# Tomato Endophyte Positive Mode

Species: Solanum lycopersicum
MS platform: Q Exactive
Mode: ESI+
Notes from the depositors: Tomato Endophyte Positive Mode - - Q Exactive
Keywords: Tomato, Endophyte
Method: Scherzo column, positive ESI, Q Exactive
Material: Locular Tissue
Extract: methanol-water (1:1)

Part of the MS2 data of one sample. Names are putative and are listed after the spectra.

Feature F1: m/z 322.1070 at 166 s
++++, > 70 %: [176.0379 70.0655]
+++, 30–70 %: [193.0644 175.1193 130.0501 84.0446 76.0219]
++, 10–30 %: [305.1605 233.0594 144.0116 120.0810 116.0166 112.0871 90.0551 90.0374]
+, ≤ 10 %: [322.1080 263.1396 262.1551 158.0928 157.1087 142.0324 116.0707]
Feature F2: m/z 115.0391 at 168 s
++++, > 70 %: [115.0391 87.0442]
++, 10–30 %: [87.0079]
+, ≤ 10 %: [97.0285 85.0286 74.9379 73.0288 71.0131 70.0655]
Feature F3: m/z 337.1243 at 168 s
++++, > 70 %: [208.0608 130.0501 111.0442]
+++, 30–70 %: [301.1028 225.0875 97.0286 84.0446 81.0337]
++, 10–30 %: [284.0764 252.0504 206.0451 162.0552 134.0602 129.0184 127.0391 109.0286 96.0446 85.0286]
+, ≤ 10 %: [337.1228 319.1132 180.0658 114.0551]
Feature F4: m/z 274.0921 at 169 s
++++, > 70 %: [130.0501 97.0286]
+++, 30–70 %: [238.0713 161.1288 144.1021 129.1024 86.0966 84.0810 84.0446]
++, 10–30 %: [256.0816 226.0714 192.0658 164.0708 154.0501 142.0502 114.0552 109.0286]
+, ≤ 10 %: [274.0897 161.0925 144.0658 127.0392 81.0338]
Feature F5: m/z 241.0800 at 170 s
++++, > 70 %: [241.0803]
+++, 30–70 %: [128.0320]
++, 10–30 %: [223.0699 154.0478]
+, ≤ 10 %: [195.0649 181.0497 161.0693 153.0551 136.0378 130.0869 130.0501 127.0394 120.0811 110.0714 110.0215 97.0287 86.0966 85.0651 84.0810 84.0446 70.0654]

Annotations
F1 (322.1070): Ion C11H20N3O6S+, likely [M+H]+ of C11H19N3O6S; structure open. Class: Carboxylic acids and derivatives.
Ranked candidates for C11H19N3O6S [M+H]+: COC(=O)CNC(=O)C(CS)NC(=O)CCC(N)C(=O)O: 44%; something else: 56%
Fragment ions: 322.1080 C11H20N3O6S+ precursor; 233.0594 C8H13N2O4S+; 193.0644 C6H13N2O3S+; 176.0379 C6H10NO3S+; 158.0928 C6H12N3O2+; 144.0116 C5H6NO2S+; 142.0324 C6H8NOS+; 130.0501 C5H8NO3+; 120.0810 C8H10N+; 116.0707 C5H10NO2+; 116.0166 C4H6NOS+; 112.0871 C5H10N3+; 90.0551 C3H8NO2+; 90.0374 C3H8NS+; 84.0446 C4H6NO+; 76.0219 C2H6NS+; 70.0655 C4H8N+
F2 (115.0391): Composition C5H7O3+; not identified further.
Fragment ions: 115.0391 C5H7O3+ precursor; 97.0285 C5H5O2+; 87.0442 C4H7O2+; 87.0079 C3H3O3+
F3 (337.1243): Ion C12H21N2O9+, likely [M+H]+ of C12H20N2O9; structure open. Class: Carboxylic acids and derivatives.
Fragment ions: 337.1228 C12H21N2O9+ precursor; 319.1132 C12H19N2O8+; 301.1028 C12H17N2O7+; 284.0764 C12H14NO7+; 252.0504 C11H10NO6+; 225.0875 C10H13N2O4+; 208.0608 C10H10NO4+; 206.0451 C10H8NO4+; 180.0658 C9H10NO3+; 162.0552 C9H8NO2+; 134.0602 C8H8NO+; 130.0501 C5H8NO3+; 129.0184 C5H5O4+; 127.0391 C6H7O3+; 114.0551 C5H8NO2+; 111.0442 C6H7O2+; 109.0286 C6H5O2+; 97.0286 C5H5O2+; 96.0446 C5H6NO+; 85.0286 C4H5O2+; 84.0446 C4H6NO+; 81.0337 C5H5O+
F4 (274.0921): Ion formula probably C11H16NO7+. This ion alone may not settle the call.
Fragment ions: 274.0897 C11H16NO7+ precursor; 256.0816 C11H14NO6+; 238.0713 C11H12NO5+; 226.0714 C10H12NO5+; 192.0658 C10H10NO3+; 164.0708 C9H10NO2+; 154.0501 C7H8NO3+; 144.1021 C7H14NO2+; 144.0658 C6H10NO3+; 142.0502 C6H8NO3+; 130.0501 C5H8NO3+; 127.0392 C6H7O3+; 114.0552 C5H8NO2+; 109.0286 C6H5O2+; 97.0286 C5H5O2+; 86.0966 C5H12N+; 84.0810 C5H10N+; 84.0446 C4H6NO+; 81.0338 C5H5O+
F5 (241.0800): Ion C8H14N2NaO5+, likely [M+Na]+ of C8H14N2O5; structure open.
Fragment ions: 241.0803 C8H14N2NaO5+ precursor; 223.0699 C8H12N2NaO4+; 154.0478 C5H9NNaO3+; 128.0320 C3H7NNaO3+; 127.0394 C6H7O3+; 120.0811 C8H10N+; 110.0215 C3H5NNaO2+; 85.0651 C5H9O+; 84.0810 C5H10N+; 84.0446 C4H6NO+
